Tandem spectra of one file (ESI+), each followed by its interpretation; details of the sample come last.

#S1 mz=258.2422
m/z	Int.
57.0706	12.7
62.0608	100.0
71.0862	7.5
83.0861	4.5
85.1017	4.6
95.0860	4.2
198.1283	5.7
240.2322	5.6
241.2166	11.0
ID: Level 3: NAE 13:0 | C15H31NO2 | [M+H]+. Branching and the place of the chain on the backbone are not determined. It comes off at 15.3 min.
Fragment ions: 57.0706 = C4H9+; 62.0608 = C2H8NO+; 71.0862 = C5H11+; 83.0861 = C6H11+; 85.1017 = C6H13+; 95.0860 = C7H11+; 240.2322 = C15H30NO+ (H2O lost); 241.2166 = C15H29O2+ (NH3 lost)

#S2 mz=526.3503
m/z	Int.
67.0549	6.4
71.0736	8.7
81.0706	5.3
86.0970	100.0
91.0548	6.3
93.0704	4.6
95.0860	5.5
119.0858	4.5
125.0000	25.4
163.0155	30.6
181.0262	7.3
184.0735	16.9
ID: Ion formula C25H53NO8P+; adduct and structure open. Likely class: Glycerophospholipids. Estimated probability 0.99. It comes off at 15.6 min.
Fragment ions: 67.0549 = C5H7+; 81.0706 = C6H9+; 86.0970 = C5H12N+; 91.0548 = C7H7+; 93.0704 = C7H9+; 95.0860 = C7H11+; 119.0858 = C9H11+; 125.0000 = C2H6O4P+; 163.0155 = C5H8O4P+; 181.0262 = C5H10O5P+

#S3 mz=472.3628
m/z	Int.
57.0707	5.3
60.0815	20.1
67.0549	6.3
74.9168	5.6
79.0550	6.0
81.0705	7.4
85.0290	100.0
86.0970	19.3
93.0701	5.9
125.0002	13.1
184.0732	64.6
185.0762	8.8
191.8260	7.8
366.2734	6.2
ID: Fragments are those of a acylcarnitine. Mass fits CAR 19:1;O2, C26H49NO6, as [M+H]+. Only the carbons, unsaturation and extra oxygens of the chain are known. It comes off at 15.6 min.
Fragment ions: 57.0707 = C4H9+; 60.0815 = C3H10N+; 67.0549 = C5H7+; 79.0550 = C6H7+; 81.0705 = C6H9+; 85.0290 = C4H5O2+; 86.0970 = C5H12N+; 93.0701 = C7H9+

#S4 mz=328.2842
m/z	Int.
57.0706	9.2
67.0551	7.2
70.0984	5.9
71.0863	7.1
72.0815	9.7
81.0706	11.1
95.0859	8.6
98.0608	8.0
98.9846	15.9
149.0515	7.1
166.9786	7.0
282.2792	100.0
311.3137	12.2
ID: Ion formula C19H38NO3+; adduct and structure open. Estimated probability 0.98. It comes off at 15.9 min.
Fragment ions: 57.0706 = C4H9+; 67.0551 = C5H7+; 71.0863 = C5H11+; 72.0815 = C4H10N+; 81.0706 = C6H9+; 95.0859 = C7H11+; 98.0608 = C5H8NO+; 282.2792 = C18H36NO+ (CH2O2 lost)

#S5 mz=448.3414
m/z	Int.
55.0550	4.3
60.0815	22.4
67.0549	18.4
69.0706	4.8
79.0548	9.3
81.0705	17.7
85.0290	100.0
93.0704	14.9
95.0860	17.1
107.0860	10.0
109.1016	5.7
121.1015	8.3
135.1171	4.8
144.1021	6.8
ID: Lipid CAR 20:4 (C27H45NO4, [M+H]+), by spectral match. Double-bond position and branching are not determined. It comes off at 15.9 min.
Fragment ions: 55.0550 = C4H7+; 60.0815 = C3H10N+; 67.0549 = C5H7+; 69.0706 = C5H9+; 79.0548 = C6H7+; 81.0705 = C6H9+; 85.0290 = C4H5O2+; 93.0704 = C7H9+; 95.0860 = C7H11+; 107.0860 = C8H11+; 109.1016 = C8H13+; 121.1015 = C9H13+; 135.1171 = C10H15+; 144.1021 = C7H14NO2+

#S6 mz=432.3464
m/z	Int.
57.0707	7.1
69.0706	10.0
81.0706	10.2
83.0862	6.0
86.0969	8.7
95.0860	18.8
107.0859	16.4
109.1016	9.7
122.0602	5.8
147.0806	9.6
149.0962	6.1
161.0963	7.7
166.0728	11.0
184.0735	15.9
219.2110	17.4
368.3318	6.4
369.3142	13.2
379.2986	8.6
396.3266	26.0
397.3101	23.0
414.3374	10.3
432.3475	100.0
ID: Best formula C27H45NO3 as [M+H]+; not identified further. It comes off at 16.2 min.
Fragment ions: 57.0707 = C4H9+; 69.0706 = C5H9+; 81.0706 = C6H9+; 83.0862 = C6H11+; 86.0969 = C5H12N+; 95.0860 = C7H11+; 107.0859 = C8H11+; 109.1016 = C8H13+; 122.0602 = C7H8NO+; 147.0806 = C10H11O+; 149.0962 = C10H13O+; 161.0963 = C11H13O+; 219.2110 = C16H27+; 368.3318 = C26H42N+ (CH2O2 + H2O lost); 396.3266 = C27H42NO+ (2 H2O lost); 397.3101 = C27H41O2+ (H2O + NH3 lost); 414.3374 = C27H44NO2+ (H2O lost); 432.3475 = C27H46NO3+ precursor

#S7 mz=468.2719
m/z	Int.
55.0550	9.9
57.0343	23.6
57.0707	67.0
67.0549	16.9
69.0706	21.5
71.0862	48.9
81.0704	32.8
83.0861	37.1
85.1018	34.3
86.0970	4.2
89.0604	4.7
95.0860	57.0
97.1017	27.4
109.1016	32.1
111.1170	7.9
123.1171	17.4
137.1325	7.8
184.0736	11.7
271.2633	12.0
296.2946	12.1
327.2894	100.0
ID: C21H43NO8P+; most likely C21H42NO8P as [M+H]+. No structure assigned. Likely class: Glycerophospholipids. Estimated probability 0.91. It comes off at 16.6 min.
Fragment ions: 55.0550 = C4H7+; 57.0343 = C3H5O+; 57.0707 = C4H9+; 67.0549 = C5H7+; 69.0706 = C5H9+; 71.0862 = C5H11+; 81.0704 = C6H9+; 83.0861 = C6H11+; 85.1018 = C6H13+; 86.0970 = C5H12N+; 89.0604 = C4H9O2+; 95.0860 = C7H11+; 97.1017 = C7H13+; 109.1016 = C8H13+; 111.1170 = C8H15+; 123.1171 = C9H15+; 137.1325 = C10H17+; 271.2633 = C17H35O2+; 296.2946 = C19H38NO+; 327.2894 = C20H39O3+

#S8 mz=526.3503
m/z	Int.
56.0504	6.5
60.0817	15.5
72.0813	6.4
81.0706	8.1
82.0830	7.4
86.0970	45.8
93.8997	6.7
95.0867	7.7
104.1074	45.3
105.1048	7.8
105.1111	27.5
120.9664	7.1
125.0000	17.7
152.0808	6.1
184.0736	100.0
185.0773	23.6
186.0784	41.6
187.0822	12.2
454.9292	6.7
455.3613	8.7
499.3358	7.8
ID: C25H53NO8P+; most likely C25H52NO8P as [M+H]+. No structure assigned. Estimated probability 0.90. It comes off at 16.8 min.
Fragment ions: 56.0504 = C3H6N+; 60.0817 = C3H10N+; 72.0813 = C4H10N+; 81.0706 = C6H9+; 86.0970 = C5H12N+; 95.0867 = C7H11+; 104.1074 = C5H14NO+; 125.0000 = C2H6O4P+

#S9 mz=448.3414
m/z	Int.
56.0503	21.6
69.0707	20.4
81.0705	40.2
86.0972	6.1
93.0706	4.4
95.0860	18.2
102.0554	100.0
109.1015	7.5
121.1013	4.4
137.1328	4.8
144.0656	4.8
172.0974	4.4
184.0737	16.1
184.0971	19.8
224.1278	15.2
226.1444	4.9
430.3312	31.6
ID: Tentative composition C27H46NO4+. Estimated probability 0.67. It comes off at 17.0 min.
Fragment ions: 56.0503 = C3H6N+; 69.0707 = C5H9+; 81.0705 = C6H9+; 86.0972 = C5H12N+; 93.0706 = C7H9+; 95.0860 = C7H11+; 102.0554 = C4H8NO2+; 109.1015 = C8H13+; 121.1013 = C9H13+; 137.1328 = C10H17+; 144.0656 = C6H10NO3+; 172.0974 = C8H14NO3+; 184.0971 = C9H14NO3+; 224.1278 = C12H18NO3+; 226.1444 = C12H20NO3+; 430.3312 = C27H44NO3+ (H2O lost)

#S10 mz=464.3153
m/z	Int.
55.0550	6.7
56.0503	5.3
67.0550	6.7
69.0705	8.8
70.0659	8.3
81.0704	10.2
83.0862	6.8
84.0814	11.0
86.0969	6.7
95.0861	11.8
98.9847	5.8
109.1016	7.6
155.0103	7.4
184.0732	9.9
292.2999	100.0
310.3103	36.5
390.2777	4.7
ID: [M+H]+ of C23H46NO6P. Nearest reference: LPE O-18:2; the fit is partial. Class: ether lysophosphatidylethanolamine. It comes off at 17.2 min.
Fragment ions: 70.0659 = C4H8N+; 81.0704 = C6H9+; 83.0862 = C6H11+; 84.0814 = C5H10N+; 95.0861 = C7H11+; 98.9847 = H4O4P+; 109.1016 = C8H13+; 155.0103 = C3H8O5P+; 292.2999 = C20H38N+; 310.3103 = C20H40NO+; 390.2777 = C20H41NO4P+ (C3H6O2 lost)

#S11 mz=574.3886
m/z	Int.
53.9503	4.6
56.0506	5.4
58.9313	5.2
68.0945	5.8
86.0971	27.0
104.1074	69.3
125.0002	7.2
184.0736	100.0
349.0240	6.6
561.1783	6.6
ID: lysophosphatidylcholine; LPC 22:3; C30H56NO7P; [M+H]+. It comes off at 17.9 min.
Fragment ions: 56.0506 = C3H6N+; 86.0971 = C5H12N+; 104.1074 = C5H14NO+; 125.0002 = C2H6O4P+

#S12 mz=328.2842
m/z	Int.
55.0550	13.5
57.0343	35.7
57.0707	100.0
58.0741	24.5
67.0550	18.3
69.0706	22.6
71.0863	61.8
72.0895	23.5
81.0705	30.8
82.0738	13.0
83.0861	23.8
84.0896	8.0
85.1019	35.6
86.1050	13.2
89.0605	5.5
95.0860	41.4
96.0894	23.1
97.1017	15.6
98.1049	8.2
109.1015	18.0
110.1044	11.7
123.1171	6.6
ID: Ion formula C19H38NO3+; adduct and structure open. Estimated probability 1.00. It comes off at 20.2 min.
Fragment ions: 55.0550 = C4H7+; 57.0343 = C3H5O+; 57.0707 = C4H9+; 67.0550 = C5H7+; 69.0706 = C5H9+; 71.0863 = C5H11+; 81.0705 = C6H9+; 83.0861 = C6H11+; 85.1019 = C6H13+; 95.0860 = C7H11+; 97.1017 = C7H13+; 109.1015 = C8H13+; 123.1171 = C9H15+

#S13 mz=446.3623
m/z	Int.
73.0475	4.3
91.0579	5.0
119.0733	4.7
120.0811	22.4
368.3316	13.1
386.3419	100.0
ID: C28H48NO3+; most likely C28H47NO3 as [M+H]+. No structure assigned. Estimated probability 0.81. It comes off at 20.6 min.
Fragment ions: 120.0811 = C8H10N+; 368.3316 = C26H42N+ (C2H6O3 lost); 386.3419 = C26H44NO+ (C2H4O2 lost)

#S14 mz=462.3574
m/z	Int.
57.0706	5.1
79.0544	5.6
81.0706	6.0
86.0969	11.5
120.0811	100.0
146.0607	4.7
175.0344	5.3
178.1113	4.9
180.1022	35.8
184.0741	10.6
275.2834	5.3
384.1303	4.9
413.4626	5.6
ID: C28H48NO4+; most likely C28H47NO4 as [M+H]+. No structure assigned. Likely class: Carboxylic acids and derivatives. Estimated probability 0.92. It comes off at 21.1 min.
Fragment ions: 57.0706 = C4H9+; 79.0544 = C6H7+; 81.0706 = C6H9+; 86.0969 = C5H12N+; 120.0811 = C8H10N+; 146.0607 = C9H8NO+; 180.1022 = C10H14NO2+
Structure candidates for C28H47NO4 [M+H]+, most likely first: 0.11 CCCCCCCCCCCCCCCCC(O)CC(=O)NC(Cc1ccccc1)C(=O)O (in silico); 0.05 CCCCCCCCCCCCCCCC(O)CC(=O)NC(Cc1ccccc1)C(=O)OC (in silico); 0.04 CCCCCCC(O)CCCCCCCCCCC(=O)NC(Cc1ccccc1)C(=O)OC (in silico); 0.03 COC(=O)C(Cc1ccccc1)NC(=O)CCCCCCCCCCCCCCCCCO (in silico); 0.77 not listed

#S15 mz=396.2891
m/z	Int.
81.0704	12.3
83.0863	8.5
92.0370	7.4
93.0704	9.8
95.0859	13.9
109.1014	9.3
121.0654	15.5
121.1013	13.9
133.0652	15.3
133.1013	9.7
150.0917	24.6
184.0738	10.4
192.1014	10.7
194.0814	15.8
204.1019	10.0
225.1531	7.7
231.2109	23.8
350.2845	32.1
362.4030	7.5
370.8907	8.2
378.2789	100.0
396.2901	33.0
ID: Formula only (level 4): ion C26H38NO2+; adduct uncertain. It comes off at 21.2 min.
Fragment ions: 81.0704 = C6H9+; 83.0863 = C6H11+; 93.0704 = C7H9+; 95.0859 = C7H11+; 109.1014 = C8H13+; 121.0654 = C8H9O+; 121.1013 = C9H13+; 133.0652 = C9H9O+; 133.1013 = C10H13+; 150.0917 = C9H12NO+; 204.1019 = C12H14NO2+; 231.2109 = C17H27+; 350.2845 = C25H36N+ (CH2O2 lost); 378.2789 = C26H36NO+ (H2O lost); 396.2901 = C26H38NO2+ precursor

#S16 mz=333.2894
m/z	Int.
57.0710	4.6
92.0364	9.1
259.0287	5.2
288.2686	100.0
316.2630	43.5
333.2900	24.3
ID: Ion formula C21H37N2O+; adduct and structure open. Estimated probability 0.97. It comes off at 21.7 min.
Fragment ions: 57.0710 = C4H9+; 288.2686 = C20H34N+ (CH3NO lost); 333.2900 = C21H37N2O+ precursor
Structure candidates for C21H36N2O [M+H]+, most likely first: 0.18 2-pyridin-2-ylhexadecanamide, CCCCCCCCCCCCCCC(C(N)=O)c1ccccn1; 0.09 2-(1-pyridin-2-ylethyl)tetradecanamide, CCCCCCCCCCCCC(C(N)=O)C(C)c1ccccn1; 0.73 not listed

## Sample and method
Source: Caenorhabditis elegans
Acquired on: Q Exactive HF
Run details: method: MS2 acquisition: prm; material: worm body (endo-metabolome); genotype: wild type (N2)
Project: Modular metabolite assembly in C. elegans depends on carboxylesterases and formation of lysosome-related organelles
